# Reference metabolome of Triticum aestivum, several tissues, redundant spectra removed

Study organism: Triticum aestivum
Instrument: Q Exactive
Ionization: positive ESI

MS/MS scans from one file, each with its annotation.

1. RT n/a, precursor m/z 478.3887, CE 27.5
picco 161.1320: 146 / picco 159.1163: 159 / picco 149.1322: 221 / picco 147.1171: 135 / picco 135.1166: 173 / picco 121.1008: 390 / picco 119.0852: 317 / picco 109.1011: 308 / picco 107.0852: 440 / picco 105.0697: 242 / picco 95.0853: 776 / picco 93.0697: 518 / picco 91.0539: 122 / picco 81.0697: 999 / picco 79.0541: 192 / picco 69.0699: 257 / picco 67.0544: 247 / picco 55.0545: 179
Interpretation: Ion formula C29H52NO4+; adduct and structure open.

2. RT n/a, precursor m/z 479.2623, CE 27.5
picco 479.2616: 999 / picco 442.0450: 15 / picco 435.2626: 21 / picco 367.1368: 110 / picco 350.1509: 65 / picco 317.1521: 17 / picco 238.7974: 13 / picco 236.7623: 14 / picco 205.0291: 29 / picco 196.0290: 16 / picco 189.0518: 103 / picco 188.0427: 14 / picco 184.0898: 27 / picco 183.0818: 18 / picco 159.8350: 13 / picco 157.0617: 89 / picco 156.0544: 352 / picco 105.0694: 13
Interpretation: No confident match or formula.

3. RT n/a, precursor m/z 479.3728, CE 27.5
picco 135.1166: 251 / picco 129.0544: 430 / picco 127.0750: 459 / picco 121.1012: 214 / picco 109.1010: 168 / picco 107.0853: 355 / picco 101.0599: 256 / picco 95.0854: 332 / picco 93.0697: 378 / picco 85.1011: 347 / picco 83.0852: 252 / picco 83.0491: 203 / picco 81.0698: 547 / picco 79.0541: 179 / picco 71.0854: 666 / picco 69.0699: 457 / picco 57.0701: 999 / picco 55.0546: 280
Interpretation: Fragments: 127.0750 C7H11O2+, 81.0698 C6H9+, 71.0854 C5H11+, 57.0701 C4H9+. Best formula C29H50O5 as [M+H]+; not identified further.

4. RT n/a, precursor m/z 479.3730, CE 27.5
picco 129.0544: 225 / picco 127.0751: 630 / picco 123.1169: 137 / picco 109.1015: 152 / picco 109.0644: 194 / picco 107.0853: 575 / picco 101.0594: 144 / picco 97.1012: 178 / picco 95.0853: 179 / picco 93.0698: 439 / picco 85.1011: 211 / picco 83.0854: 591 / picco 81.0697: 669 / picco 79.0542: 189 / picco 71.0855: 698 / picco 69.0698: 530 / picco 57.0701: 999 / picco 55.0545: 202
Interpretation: C29H51O5+ fits the precursor and fragments; [M+H]+ of C29H50O5. Structure not assigned.

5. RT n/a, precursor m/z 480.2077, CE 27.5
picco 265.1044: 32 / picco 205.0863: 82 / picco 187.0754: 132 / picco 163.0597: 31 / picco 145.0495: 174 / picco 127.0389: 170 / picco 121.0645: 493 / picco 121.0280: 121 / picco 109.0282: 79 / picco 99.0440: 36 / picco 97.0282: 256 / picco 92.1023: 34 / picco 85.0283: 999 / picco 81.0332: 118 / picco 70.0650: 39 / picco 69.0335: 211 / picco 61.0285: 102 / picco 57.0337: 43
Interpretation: Fragments: 121.0645 C8H9O+, 97.0282 C5H5O2+, 85.0283 C4H5O2+, 69.0335 C4H5O+. Likely formula C20H30O12 ([M+NH4]+, ion C20H34NO12+).

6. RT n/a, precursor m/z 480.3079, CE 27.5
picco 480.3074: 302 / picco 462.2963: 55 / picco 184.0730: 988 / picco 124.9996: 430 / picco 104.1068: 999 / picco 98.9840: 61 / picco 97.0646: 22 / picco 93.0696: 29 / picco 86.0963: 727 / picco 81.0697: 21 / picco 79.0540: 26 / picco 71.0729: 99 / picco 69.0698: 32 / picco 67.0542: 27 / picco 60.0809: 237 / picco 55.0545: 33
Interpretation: Fragments are those of a lysophosphatidylcholine. Mass fits LPC 15:1, C23H46NO7P, as [M+H]+. Double-bond position and branching are not determined.

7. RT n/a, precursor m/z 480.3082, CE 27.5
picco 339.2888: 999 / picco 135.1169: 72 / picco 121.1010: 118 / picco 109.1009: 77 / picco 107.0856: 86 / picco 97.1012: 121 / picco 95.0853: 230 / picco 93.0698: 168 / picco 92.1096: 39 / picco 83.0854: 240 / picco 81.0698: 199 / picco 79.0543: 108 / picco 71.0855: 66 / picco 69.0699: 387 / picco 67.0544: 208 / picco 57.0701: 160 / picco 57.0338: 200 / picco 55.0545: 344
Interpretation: Assigned ions: 339.2888 C21H39O3+, 83.0854 C6H11+, 69.0699 C5H9+, 55.0545 C4H7+. lysophosphatidylethanolamine; LPE 18:1; C23H46NO7P; [M+H]+. The chain is known only by its carbons and double bonds.

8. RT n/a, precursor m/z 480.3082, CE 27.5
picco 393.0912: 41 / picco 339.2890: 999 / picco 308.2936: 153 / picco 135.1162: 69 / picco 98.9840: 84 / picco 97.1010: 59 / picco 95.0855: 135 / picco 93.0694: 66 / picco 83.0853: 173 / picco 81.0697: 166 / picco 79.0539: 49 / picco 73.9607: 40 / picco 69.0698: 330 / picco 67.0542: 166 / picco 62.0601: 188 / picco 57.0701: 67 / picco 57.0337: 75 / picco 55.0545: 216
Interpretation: lysophosphatidylethanolamine; LPE 18:1; C23H46NO7P; [M+H]+. Double-bond position and branching are not determined.

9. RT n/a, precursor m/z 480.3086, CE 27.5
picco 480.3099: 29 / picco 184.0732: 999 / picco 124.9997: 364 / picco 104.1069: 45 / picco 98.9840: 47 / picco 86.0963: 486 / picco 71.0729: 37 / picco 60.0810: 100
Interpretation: Level 3: LPC 15:1 | C23H46NO7P | [M+H]+.

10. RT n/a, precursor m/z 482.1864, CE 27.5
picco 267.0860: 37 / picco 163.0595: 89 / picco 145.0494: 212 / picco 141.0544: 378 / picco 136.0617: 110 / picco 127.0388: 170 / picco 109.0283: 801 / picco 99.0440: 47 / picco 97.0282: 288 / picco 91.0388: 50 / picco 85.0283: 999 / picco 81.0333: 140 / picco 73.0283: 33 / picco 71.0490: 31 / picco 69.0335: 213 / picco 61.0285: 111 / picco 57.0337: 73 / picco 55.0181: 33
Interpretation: Assigned ions: 141.0544 C7H9O3+, 109.0283 C6H5O2+, 85.0283 C4H5O2+. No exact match. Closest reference: Orcinol gentiobioside, Cc1cc(O)cc(OC2OC(COC3OC(CO)C(O)C(O)C3O)C(O)C(O)C2O)c1 ([M+NH4]+ 466.1919), shifted by +15.9949 (+O). 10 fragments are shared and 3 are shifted. Ion C19H32NO13+, neutral C19H28O13. The formula is firmer than the structure.

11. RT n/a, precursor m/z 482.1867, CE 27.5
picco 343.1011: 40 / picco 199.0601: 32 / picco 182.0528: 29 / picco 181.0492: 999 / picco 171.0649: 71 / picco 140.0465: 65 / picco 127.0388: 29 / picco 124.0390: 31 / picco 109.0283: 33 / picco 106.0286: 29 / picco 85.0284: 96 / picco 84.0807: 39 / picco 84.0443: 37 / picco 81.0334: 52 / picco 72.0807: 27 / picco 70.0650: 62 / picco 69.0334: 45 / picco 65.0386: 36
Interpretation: Formula only (level 4): ion C19H32NO13+; adduct uncertain.

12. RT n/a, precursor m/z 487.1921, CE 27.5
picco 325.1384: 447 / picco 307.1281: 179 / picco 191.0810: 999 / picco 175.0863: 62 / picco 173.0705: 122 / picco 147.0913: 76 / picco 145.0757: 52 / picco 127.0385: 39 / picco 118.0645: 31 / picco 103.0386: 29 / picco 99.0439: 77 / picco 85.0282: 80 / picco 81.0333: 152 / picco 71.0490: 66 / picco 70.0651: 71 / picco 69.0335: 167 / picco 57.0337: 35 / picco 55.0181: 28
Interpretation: Ion formula C21H31N2O11+; adduct and structure open.

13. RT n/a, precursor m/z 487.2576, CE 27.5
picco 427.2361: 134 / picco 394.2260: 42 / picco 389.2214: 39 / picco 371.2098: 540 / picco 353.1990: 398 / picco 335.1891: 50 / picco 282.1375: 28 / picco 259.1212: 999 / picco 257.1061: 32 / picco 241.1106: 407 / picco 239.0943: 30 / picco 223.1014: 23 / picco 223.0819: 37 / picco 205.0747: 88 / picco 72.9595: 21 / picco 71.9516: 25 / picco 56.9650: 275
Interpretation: Not annotated.

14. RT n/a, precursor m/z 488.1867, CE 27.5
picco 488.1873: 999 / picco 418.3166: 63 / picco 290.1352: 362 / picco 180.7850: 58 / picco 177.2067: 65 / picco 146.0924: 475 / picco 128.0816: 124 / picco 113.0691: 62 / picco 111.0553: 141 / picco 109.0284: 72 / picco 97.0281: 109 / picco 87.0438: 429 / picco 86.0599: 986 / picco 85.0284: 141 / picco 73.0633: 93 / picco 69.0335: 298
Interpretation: Main product ions: 290.1352 C11H20N3O6+, 146.0924 C5H12N3O2+, 87.0438 C4H7O2+, 86.0599 C4H8NO+. Likely formula C20H29N3O11 ([M+H]+, ion C20H30N3O11+).
Structure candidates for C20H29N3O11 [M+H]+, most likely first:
- COc1cc(C(=O)O)cc(OC)c1OC1OC(COC(=O)CCCN=C(N)N)C(O)C(O)C1O (in silico) 21%
- other 79%

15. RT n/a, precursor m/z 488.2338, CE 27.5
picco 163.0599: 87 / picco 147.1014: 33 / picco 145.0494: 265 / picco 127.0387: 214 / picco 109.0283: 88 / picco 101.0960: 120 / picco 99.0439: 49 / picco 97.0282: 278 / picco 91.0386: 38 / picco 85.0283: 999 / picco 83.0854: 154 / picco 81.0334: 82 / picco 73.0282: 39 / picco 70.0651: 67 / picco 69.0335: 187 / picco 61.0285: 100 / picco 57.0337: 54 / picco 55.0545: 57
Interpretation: Main product ions: 97.0282 C5H5O2+, 85.0283 C4H5O2+. Ion formula C19H38NO13+; adduct and structure open. Likely class: Fatty Acyls.

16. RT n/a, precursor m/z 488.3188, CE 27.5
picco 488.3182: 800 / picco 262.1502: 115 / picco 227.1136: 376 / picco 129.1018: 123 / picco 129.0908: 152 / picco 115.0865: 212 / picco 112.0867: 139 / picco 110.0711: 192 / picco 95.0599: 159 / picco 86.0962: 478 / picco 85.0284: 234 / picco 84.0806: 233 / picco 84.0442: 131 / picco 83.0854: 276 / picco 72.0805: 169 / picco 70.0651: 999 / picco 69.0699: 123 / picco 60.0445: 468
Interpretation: Assigned ions: 227.1136 C9H15N4O3+, 86.0962 C5H12N+, 85.0284 C4H5O2+, 83.0854 C6H11+, 70.0651 C4H8N+, 60.0445 C2H6NO+. Likely formula C21H41N7O6 ([M+H]+, ion C21H42N7O6+). Likely class: Polypeptides.

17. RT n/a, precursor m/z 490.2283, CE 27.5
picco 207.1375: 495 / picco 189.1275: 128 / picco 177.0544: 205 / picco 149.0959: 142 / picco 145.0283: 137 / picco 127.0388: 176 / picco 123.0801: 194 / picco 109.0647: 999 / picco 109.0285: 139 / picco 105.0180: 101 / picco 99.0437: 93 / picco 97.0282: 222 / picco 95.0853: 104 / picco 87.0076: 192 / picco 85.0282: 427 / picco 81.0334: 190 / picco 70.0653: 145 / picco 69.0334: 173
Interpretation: Assigned ions: 207.1375 C13H19O2+, 109.0647 C7H9O+, 97.0282 C5H5O2+, 85.0282 C4H5O2+. Ion formula C22H36NO11+; adduct and structure open.

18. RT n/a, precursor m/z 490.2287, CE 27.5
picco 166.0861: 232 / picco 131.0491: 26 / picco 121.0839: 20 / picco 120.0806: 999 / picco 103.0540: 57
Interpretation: Formula only (level 4): ion C22H36NO11+; adduct uncertain.

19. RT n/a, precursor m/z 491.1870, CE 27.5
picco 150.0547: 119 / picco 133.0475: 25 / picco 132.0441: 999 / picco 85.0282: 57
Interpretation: Likely formula C20H27NO12 ([M+NH4]+, ion C20H31N2O12+). Likely class: Organooxygen compounds.

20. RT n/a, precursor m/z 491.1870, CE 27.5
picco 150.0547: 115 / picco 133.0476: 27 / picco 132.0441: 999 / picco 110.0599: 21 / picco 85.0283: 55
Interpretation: Main product ions: 150.0547 C8H8NO2+, 132.0441 C8H6NO+, 85.0283 C4H5O2+. Likely formula C20H27NO12 ([M+NH4]+, ion C20H31N2O12+). Likely class: Organooxygen compounds.

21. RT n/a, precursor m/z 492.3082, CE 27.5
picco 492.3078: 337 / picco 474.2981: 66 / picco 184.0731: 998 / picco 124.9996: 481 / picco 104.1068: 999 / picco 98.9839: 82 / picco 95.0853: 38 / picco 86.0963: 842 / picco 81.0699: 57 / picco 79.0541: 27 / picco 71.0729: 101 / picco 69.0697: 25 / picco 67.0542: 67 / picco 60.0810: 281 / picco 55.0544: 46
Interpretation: Fragments: 184.0731 C5H15NO4P+, 104.1068 C5H14NO+. Fragments are those of a lysophosphatidylcholine. Mass fits LPC 16:2, C24H46NO7P, as [M+H]+.

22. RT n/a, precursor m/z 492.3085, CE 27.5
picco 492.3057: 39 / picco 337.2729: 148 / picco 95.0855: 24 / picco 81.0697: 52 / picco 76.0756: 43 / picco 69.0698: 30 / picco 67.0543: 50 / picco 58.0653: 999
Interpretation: Likely formula C24H46NO7P ([M+H]+, ion C24H47NO7P+). Likely class: Glycerophospholipids.
Structure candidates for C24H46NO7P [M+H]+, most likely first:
- CCCCCC=CCC=CCCCCCCCC(=O)OCC(O)COP(=O)(O)OCCNC (in silico) 16%
- CCCCCC=CCC=CCCCCCCCC(=O)OC(CO)COP(=O)(O)OCCNC (in silico) 6%
- other 78%

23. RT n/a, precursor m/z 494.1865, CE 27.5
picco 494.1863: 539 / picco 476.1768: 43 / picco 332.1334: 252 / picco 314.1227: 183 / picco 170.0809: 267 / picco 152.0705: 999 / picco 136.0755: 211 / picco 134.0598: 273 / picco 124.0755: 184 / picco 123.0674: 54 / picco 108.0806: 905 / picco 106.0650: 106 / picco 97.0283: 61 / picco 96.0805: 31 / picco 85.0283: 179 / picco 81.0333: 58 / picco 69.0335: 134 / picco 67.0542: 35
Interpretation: Ion formula C20H32NO13+; adduct and structure open. Likely class: Pyridines and derivatives.

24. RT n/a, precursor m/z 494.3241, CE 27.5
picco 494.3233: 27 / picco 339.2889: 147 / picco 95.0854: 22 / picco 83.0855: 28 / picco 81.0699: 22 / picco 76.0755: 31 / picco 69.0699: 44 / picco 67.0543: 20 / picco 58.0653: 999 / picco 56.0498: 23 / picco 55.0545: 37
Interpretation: Peaks explained: 339.2889 C21H39O3+, 69.0699 C5H9+, 58.0653 C3H8N+. Likely formula C24H48NO7P ([M+H]+, ion C24H49NO7P+). Likely class: Glycerophospholipids.
Structure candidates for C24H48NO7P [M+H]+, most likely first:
- CCCCCCCCC=CCCCCCCCC(=O)OCC(O)COP(=O)(O)OCCNC (in silico) 16%
- CCCCCCCCC=CCCCCCCCC(=O)OC(CO)COP(=O)(O)OCCNC (in silico) 7%
- other 77%

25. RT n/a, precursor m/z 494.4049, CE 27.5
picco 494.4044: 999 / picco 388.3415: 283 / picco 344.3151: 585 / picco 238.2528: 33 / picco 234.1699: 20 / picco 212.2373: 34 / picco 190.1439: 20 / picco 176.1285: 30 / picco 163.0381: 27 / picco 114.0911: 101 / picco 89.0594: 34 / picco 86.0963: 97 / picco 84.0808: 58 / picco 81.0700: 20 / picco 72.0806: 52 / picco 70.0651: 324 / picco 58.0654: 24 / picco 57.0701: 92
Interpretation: Likely formula C26H55NO7 ([M+H]+, ion C26H56NO7+).
Structure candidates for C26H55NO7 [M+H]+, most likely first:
- CCCCCCCCCCCCN(CCOCCOCCO)CCOCCOCCOCCO (in silico) 22%
- other 78%

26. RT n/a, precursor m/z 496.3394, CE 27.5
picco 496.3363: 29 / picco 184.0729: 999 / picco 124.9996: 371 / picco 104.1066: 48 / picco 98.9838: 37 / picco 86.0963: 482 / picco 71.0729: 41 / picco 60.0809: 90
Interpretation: [M+H]+ of LPC 16:0, C24H50NO7P (rule-based lipid annotation).

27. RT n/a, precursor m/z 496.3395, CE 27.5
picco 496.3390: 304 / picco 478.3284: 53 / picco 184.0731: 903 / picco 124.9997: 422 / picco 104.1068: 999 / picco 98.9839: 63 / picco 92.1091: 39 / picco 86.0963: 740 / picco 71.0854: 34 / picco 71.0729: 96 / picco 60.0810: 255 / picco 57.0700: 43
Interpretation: Peaks explained: 184.0731 C5H15NO4P+, 104.1068 C5H14NO+. Lipid: LPC 16:0 (C24H50NO7P, [M+H]+). Branching and the place of the chain on the backbone are not determined.

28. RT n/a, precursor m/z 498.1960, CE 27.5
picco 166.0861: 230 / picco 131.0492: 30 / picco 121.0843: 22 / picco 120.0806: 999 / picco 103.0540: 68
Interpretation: Ion formula C23H32NO11+; adduct and structure open.

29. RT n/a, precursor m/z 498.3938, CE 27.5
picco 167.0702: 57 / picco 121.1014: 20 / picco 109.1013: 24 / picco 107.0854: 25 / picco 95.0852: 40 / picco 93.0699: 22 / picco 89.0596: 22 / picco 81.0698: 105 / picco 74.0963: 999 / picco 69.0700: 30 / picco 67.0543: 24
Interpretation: Ion formula C32H52NO3+; adduct and structure open.
